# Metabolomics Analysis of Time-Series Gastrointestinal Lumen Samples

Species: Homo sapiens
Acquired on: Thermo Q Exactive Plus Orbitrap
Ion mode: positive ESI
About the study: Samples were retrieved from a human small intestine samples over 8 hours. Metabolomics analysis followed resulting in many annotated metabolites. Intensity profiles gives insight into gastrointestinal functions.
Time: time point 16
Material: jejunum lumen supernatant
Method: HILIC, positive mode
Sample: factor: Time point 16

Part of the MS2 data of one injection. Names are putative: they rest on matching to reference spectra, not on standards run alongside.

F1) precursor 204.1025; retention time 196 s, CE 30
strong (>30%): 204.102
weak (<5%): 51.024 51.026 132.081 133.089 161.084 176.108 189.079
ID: Composition C12H14NO2+; not identified further. Confidence 1.00.
Assigned peaks: 51.024: C4H3+; 132.081: C9H10N+; 161.084: C10H11NO+•; 176.108: C11H14NO+; 189.079: C11H11NO2+•; 204.102: C12H14NO2+ (precursor)
Possible structures for C12H13NO2 [M+H]+ (probability): 7-(Dimethylamino)-4-methylcoumarin, Cc1cc(=O)oc2cc(N(C)C)ccc12 (0.38); not listed (0.62)

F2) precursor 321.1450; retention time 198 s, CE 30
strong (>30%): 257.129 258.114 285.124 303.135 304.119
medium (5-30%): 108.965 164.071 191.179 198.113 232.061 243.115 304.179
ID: Composition C16H21N2O5+; not identified further. Confidence 1.00.
Assigned peaks: 164.071: C9H10NO2+; 198.113: C10H16NO3+; 232.061: C12H10NO4+; 257.129: C15H17N2O2+; 258.114: C15H16NO3+; 285.124: C16H17N2O3+; 303.135: C16H19N2O4+; 304.119: C16H18NO5+

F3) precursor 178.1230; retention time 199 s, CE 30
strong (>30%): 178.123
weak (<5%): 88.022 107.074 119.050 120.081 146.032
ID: Composition C11H16NO+; not identified further. Confidence 0.95.
Assigned peaks: 107.074: C7H9N+•; 119.050: C8H7O+; 120.081: C8H10N+; 178.123: C11H16NO+ (precursor)
Possible structures for C11H15NO [M+H]+ (probability): 4-anilinopentan-2-one, CC(=O)CC(C)Nc1ccccc1 (0.12); not listed (0.88)

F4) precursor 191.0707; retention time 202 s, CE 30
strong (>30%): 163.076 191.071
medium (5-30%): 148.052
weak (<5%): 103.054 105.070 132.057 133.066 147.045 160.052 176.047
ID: Composition C11H11O3+; not identified further. Likely class: Cinnamic acids and derivatives. Confidence 1.00.
Assigned peaks: 103.054: C8H7+; 105.070: C8H9+; 133.066: C9H9O+; 148.052: C9H8O2+•; 160.052: C10H8O2+•; 163.076: C10H11O2+; 176.047: C10H8O3+•; 191.071: C11H11O3+ (precursor)

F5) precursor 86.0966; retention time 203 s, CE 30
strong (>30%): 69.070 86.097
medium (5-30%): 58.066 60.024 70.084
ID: Composition C5H12N+; not identified further. May be an in-source fragment. Confidence 1.00.
Assigned peaks: 58.066: C3H8N+; 69.070: C5H9+; 86.097: C5H12N+ (precursor)

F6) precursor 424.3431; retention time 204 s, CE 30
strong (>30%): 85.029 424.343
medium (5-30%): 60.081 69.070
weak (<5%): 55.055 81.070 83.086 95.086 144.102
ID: Composition C25H46NO4+; not identified further. Likely class: Fatty Acyls. Confidence 1.00.
Assigned peaks: 55.055: C4H7+; 60.081: C3H10N+; 69.070: C5H9+; 83.086: C6H11+; 85.029: C4H5O2+; 144.102: C7H14NO2+; 424.343: C25H46NO4+ (precursor)

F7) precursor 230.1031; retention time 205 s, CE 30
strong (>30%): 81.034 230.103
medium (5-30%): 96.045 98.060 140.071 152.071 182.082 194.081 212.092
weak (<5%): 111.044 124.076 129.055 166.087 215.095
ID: Tentative composition C10H16NO5+. Confidence 0.70.
Assigned peaks: 81.034: C5H5O+; 96.045: C5H6NO+; 98.060: C5H8NO+; 111.044: C6H7O2+; 124.076: C7H10NO+; 129.055: C6H9O3+; 140.071: C7H10NO2+; 152.071: C8H10NO2+; 166.087: C9H12NO2+; 182.082: C9H12NO3+; 194.081: C10H12NO3+; 212.092: C10H14NO4+; 230.103: C10H16NO5+ (precursor)
Possible structures for C10H17NO6 [M+H-H2O]+ (probability): C=CC(=O)N(C)C1C(O)OC(CO)C(O)C1O (0.10); CC(=O)N(C(C)=O)C1COC(CO)C(O)C1O (in silico) (0.05); not listed (0.85)

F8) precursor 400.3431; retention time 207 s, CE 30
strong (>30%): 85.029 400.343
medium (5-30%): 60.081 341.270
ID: Composition C23H46NO4+; not identified further. Likely class: Fatty Acyls. Confidence 1.00.
Assigned peaks: 60.081: C3H10N+; 85.029: C4H5O2+; 341.270: C20H37O4+; 400.343: C23H46NO4+ (precursor)

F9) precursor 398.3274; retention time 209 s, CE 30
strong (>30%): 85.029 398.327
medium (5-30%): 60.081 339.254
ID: Composition C23H44NO4+; not identified further. Likely class: Fatty Acyls. Confidence 1.00.
Assigned peaks: 60.081: C3H10N+; 85.029: C4H5O2+; 339.254: C20H35O4+; 398.327: C23H44NO4+ (precursor)

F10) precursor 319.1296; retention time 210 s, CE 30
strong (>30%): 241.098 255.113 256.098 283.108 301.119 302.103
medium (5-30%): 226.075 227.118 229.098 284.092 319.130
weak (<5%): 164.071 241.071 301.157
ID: C16H19N2O5+; most likely C16H18N2O5 as [M+H]+. No structure assigned. Confidence 0.97.
Assigned peaks: 226.075: C13H10N2O2+•; 227.118: C14H15N2O+; 229.098: C13H13N2O2+; 241.098: C14H13N2O2+; 255.113: C15H15N2O2+; 256.098: C15H14NO3+; 283.108: C16H15N2O3+; 284.092: C16H14NO4+; 301.119: C16H17N2O4+; 302.103: C16H16NO5+; 319.130: C16H19N2O5+ (precursor)
Possible structures for C16H18N2O5 [M+H]+ (probability): C=CC1=C(C)C(=O)NC1(O)C=C1NC(=O)C(CCC(=O)O)=C1C (0.19); C=CC1=C(C)C(=O)NC1=CC1(O)NC(=O)C(CCC(=O)O)=C1C (0.08); C=CC1=C(C)C(O)(C=C2NC(=O)C(CCC(=O)O)=C2C)NC1=O (0.06); not listed (0.67)

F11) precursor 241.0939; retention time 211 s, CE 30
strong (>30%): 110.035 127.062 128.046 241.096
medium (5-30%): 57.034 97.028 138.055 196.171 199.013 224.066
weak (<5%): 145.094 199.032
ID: Composition C9H13N4O4+; not identified further. Confidence 1.00.
Assigned peaks: 57.034: C3H5O+; 97.028: C5H5O2+; 110.035: C4H4N3O+; 127.062: C4H7N4O+; 128.046: C4H6N3O2+; 138.055: C7H8NO2+; 241.096: C9H13N4O4+ (precursor)

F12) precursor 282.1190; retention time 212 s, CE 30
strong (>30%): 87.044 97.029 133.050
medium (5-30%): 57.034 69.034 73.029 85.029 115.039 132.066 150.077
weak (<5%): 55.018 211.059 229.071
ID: Composition C10H20NO8+; not identified further. Confidence 1.00.
Assigned peaks: 57.034: C3H5O+; 69.034: C4H5O+; 73.029: C3H5O2+; 85.029: C4H5O2+; 87.044: C4H7O2+; 97.029: C5H5O2+; 115.039: C5H7O3+; 133.050: C5H9O4+; 150.077: C5H12NO4+

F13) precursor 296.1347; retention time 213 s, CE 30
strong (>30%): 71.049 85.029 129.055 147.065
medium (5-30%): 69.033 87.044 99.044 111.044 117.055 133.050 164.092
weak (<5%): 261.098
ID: Composition C11H22NO8+; not identified further. Confidence 1.00.
Assigned peaks: 69.033: C4H5O+; 71.049: C4H7O+; 85.029: C4H5O2+; 87.044: C4H7O2+; 99.044: C5H7O2+; 111.044: C6H7O2+; 117.055: C5H9O3+; 129.055: C6H9O3+; 133.050: C5H9O4+; 147.065: C6H11O4+; 164.092: C6H14NO4+

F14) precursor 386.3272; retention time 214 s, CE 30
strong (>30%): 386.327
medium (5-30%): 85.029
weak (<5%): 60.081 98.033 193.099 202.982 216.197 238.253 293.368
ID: Tentative composition C22H44NO4+. Likely class: Fatty Acyls. Confidence 0.78.
Assigned peaks: 60.081: C3H10N+; 85.029: C4H5O2+; 216.197: C12H26NO2+; 238.253: C16H32N+; 386.327: C22H44NO4+ (precursor)

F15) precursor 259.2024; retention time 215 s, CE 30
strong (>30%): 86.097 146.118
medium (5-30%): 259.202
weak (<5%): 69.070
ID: C13H27N2O3+; most likely C13H26N2O3 as [M+H]+. No structure assigned. Likely class: Carboxylic acids and derivatives. Confidence 0.98.
Assigned peaks: 86.097: C5H12N+; 146.118: C7H16NO2+; 259.202: C13H27N2O3+ (precursor)

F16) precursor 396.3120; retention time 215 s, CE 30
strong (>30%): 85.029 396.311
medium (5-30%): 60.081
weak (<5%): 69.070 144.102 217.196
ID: Fragments are those of a acylcarnitine. Mass fits CAR 16:2, C23H41NO4, as [M+H]+. The chain is known only by its carbons and double bonds.
Assigned peaks: 60.081: C3H10N+; 85.029: C4H5O2+; 396.311: C23H42NO4+ (precursor)

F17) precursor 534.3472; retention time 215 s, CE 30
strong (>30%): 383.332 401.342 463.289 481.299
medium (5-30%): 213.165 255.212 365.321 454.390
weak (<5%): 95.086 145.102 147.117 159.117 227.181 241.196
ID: C27H52NO7S+; most likely C27H48O7S as [M+NH4]+. No structure assigned. Likely class: Steroids and steroid derivatives. Confidence 0.98.
Assigned peaks: 145.102: C11H13+; 147.117: C11H15+; 213.165: C16H21+; 227.181: C17H23+; 241.196: C18H25+; 255.212: C19H27+; 454.390: C27H52NO4+; 463.289: C27H43O4S+; 481.299: C27H45O5S+
Possible structures for C27H48O7S [M+NH4]+ (probability): CC(CCCC(C)C1CCC2C3C(O)CC4CC(O)CCC4(C)C3CC(O)C12C)COS(=O)(=O)O (in silico) (0.13); not listed (0.87)

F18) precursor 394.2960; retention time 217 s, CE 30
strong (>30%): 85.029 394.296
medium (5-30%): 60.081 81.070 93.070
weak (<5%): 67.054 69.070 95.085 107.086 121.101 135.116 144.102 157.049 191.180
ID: Composition C23H40NO4+; not identified further. Likely class: Fatty Acyls. Confidence 1.00.
Assigned peaks: 60.081: C3H10N+; 81.070: C6H9+; 85.029: C4H5O2+; 93.070: C7H9+; 95.085: C7H11+; 107.086: C8H11+; 121.101: C9H13+; 394.296: C23H40NO4+ (precursor)

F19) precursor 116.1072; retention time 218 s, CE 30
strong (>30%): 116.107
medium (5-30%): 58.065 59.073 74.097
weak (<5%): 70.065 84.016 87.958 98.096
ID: Composition C6H14NO+; not identified further. Confidence 1.00.
Assigned peaks: 58.065: C3H8N+; 70.065: C4H8N+; 74.097: C4H12N+; 98.096: C6H12N+; 116.107: C6H14NO+ (precursor)

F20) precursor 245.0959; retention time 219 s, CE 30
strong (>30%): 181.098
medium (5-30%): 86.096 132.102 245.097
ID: C10H17N2O3S+; most likely C10H16N2O3S as [M+H]+. No structure assigned. Likely class: Carboxylic acids and derivatives. Confidence 0.97.
Assigned peaks: 86.096: C5H12N+; 132.102: C6H14NO2+; 181.098: C9H13N2O2+; 245.097: C10H17N2O3S+ (precursor)
Possible structures for C10H16N2O3S [M+H]+ (probability): Cyclo(L-Pro-OMet), C[S+]([O-])CCC1NC(=O)C2CCCN2C1=O (0.50); not listed (0.50)

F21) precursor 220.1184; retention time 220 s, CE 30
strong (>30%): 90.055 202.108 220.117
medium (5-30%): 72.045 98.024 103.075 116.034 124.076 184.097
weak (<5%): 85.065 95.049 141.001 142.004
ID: Level 2: pantothenic acid | C9H17NO5 | [M+H]+ | CC(C)(CO)C(O)C(=O)NCCC(=O)O.
Assigned peaks: 72.045: C3H6NO+; 85.065: C5H9O+; 90.055: C3H8NO2+; 95.049: C6H7O+; 98.024: C4H4NO2+; 103.075: C5H11O2+; 116.034: C4H6NO3+; 124.076: C7H10NO+; 184.097: C9H14NO3+; 202.108: C9H16NO4+; 220.117: C9H18NO5+ (precursor)

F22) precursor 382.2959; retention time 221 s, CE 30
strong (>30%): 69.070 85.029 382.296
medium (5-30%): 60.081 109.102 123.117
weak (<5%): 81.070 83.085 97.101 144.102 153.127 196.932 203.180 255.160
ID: [M+H]+ of CAR 15:2, C22H39NO4 (rule-based lipid annotation).
Assigned peaks: 60.081: C3H10N+; 69.070: C5H9+; 81.070: C6H9+; 83.085: C6H11+; 85.029: C4H5O2+; 97.101: C7H13+; 109.102: C8H13+; 123.117: C9H15+; 144.102: C7H14NO2+; 153.127: C10H17O+; 203.180: C15H23+; 255.160: C14H23O4+; 382.296: C22H40NO4+ (precursor)

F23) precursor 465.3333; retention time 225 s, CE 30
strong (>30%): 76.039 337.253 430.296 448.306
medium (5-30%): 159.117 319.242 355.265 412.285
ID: C26H45N2O5+; most likely C26H41NO5 as [M+NH4]+. No structure assigned. Likely class: Steroids and steroid derivatives. Confidence 0.99.
Assigned peaks: 76.039: C2H6NO2+; 159.117: C12H15+; 337.253: C24H33O+; 355.265: C24H35O2+; 412.285: C26H38NO3+; 430.296: C26H40NO4+; 448.306: C26H42NO5+
Possible structures for C26H41NO5 [M+NH4]+ (probability): 7-oxo-glycolithocholate, CC(CCC(=O)NCC(=O)O)C1CCC2C3C(=O)CC4CC(O)CCC4(C)C3CCC12C (0.49); CC(CCC(=O)NCC(=O)O)C1CCC2C3CCC4CC(O)CCC4(C)C3CC(=O)C12C (in silico) (0.04); not listed (0.47)

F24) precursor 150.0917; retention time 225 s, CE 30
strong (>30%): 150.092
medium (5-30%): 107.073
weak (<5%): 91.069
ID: Composition C9H12NO+; not identified further. Confidence 0.97.
Assigned peaks: 107.073: C7H9N+•; 150.092: C9H12NO+ (precursor)

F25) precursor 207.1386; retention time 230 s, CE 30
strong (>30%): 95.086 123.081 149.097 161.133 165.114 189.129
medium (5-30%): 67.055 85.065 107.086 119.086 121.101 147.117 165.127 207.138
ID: Composition C13H19O2+; not identified further. Confidence 0.99.
Assigned peaks: 67.055: C5H7+; 85.065: C5H9O+; 95.086: C7H11+; 107.086: C8H11+; 119.086: C9H11+; 121.101: C9H13+; 123.081: C8H11O+; 147.117: C11H15+; 149.097: C10H13O+; 161.133: C12H17+; 165.127: C11H17O+; 189.129: C13H17O+; 207.138: C13H19O2+ (precursor)

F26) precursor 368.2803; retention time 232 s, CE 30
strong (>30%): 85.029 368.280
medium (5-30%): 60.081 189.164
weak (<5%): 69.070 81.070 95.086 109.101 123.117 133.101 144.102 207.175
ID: [M+H]+ of CAR 14:2, C21H37NO4 (rule-based lipid annotation).
Assigned peaks: 60.081: C3H10N+; 69.070: C5H9+; 85.029: C4H5O2+; 95.086: C7H11+; 123.117: C9H15+; 189.164: C14H21+; 368.280: C21H38NO4+ (precursor)

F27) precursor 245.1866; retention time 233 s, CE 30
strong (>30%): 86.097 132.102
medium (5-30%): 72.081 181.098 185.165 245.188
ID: C12H25N2O3+; most likely C12H24N2O3 as [M+H]+. No structure assigned. Likely class: Carboxylic acids and derivatives. Confidence 0.95.
Assigned peaks: 72.081: C4H10N+; 86.097: C5H12N+; 132.102: C6H14NO2+; 185.165: C10H21N2O+; 245.188: C12H25N2O3+ (precursor)
Possible structures for C12H24N2O3 [M+H]+ (probability): Isoleucylisoleucine, CCC(C)C(N)C(=O)NC(C(=O)O)C(C)CC (0.06); Leucylleucine, CC(C)CC(N)C(=O)NC(CC(C)C)C(=O)O (0.05); H-Leu-Ile-OH, CCC(C)C(NC(=O)C(N)CC(C)C)C(=O)O (0.05); H-Ile-Leu-OH, CCC(C)C(N)C(=O)NC(CC(C)C)C(=O)O (0.04); not listed (0.80)

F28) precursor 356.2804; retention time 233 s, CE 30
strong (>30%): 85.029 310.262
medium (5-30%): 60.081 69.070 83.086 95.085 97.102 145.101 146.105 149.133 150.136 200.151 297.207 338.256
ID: acylcarnitine; CAR 13:1; C20H37NO4; [M+H]+.
Assigned peaks: 60.081: C3H10N+; 69.070: C5H9+; 83.086: C6H11+; 85.029: C4H5O2+; 95.085: C7H11+; 97.102: C7H13+; 145.101: C11H13+; 149.133: C11H17+; 297.207: C17H29O4+

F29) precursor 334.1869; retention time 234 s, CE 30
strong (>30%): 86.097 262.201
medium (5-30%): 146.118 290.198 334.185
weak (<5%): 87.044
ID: Tentative composition C15H28NO7+. Confidence 0.89.
Assigned peaks: 86.097: C5H12N+; 146.118: C7H16NO2+; 262.201: C13H28NO4+; 290.198: C14H28NO5+; 334.185: C15H28NO7+ (precursor)

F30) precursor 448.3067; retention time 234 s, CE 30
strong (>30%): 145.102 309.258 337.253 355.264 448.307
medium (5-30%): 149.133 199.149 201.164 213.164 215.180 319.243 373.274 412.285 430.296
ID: Composition C26H42NO5+; not identified further. Likely class: Steroids and steroid derivatives. Confidence 1.00.
Assigned peaks: 145.102: C11H13+; 149.133: C11H17+; 199.149: C15H19+; 201.164: C15H21+; 213.164: C16H21+; 215.180: C16H23+; 309.258: C23H33+; 319.243: C24H31+; 337.253: C24H33O+; 355.264: C24H35O2+; 373.274: C24H37O3+; 412.285: C26H38NO3+; 430.296: C26H40NO4+; 448.307: C26H42NO5+ (precursor)

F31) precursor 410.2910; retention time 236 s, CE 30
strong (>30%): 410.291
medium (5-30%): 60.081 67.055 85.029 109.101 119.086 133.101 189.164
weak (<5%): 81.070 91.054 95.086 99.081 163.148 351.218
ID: Fragments are those of a acylcarnitine. Mass fits CAR 16:3;O, C23H39NO5, as [M+H]+.
Assigned peaks: 60.081: C3H10N+; 67.055: C5H7+; 81.070: C6H9+; 85.029: C4H5O2+; 91.054: C7H7+; 95.086: C7H11+; 99.081: C6H11O+; 109.101: C8H13+; 119.086: C9H11+; 133.101: C10H13+; 163.148: C12H19+; 189.164: C14H21+; 351.218: C20H31O5+; 410.291: C23H40NO5+ (precursor)

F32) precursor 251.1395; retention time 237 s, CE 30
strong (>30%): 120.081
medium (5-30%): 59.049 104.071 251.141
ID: Composition C13H19N2O3+; not identified further. Confidence 0.97.
Assigned peaks: 59.049: C3H7O+; 104.071: C4H10NO2+; 120.081: C8H10N+; 251.141: C13H19N2O3+ (precursor)
Possible structures for C13H18N2O3 [M+H]+ (probability): COC(=O)C(C)NC(=O)C(N)Cc1ccccc1 (0.19); not listed (0.81)

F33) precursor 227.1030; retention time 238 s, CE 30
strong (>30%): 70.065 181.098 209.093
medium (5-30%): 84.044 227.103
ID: C10H15N2O4+; most likely C10H14N2O4 as [M+H]+. No structure assigned. Likely class: Carboxylic acids and derivatives. Confidence 0.98.
Assigned peaks: 70.065: C4H8N+; 84.044: C4H6NO+; 181.098: C9H13N2O2+; 209.093: C10H13N2O3+; 227.103: C10H15N2O4+ (precursor)
Possible structures for C10H14N2O4 [M+H]+ (probability): Cyclo(Pro-Glu), O=C(O)CCC1NC(=O)C2CCCN2C1=O (0.57); PyroGlu-Pro, O=C1CCC(C(=O)N2CCCC2C(=O)O)N1 (0.04); O=C(O)C1CCC(=O)N1C(=O)C1CCCN1 (0.03); not listed (0.36)
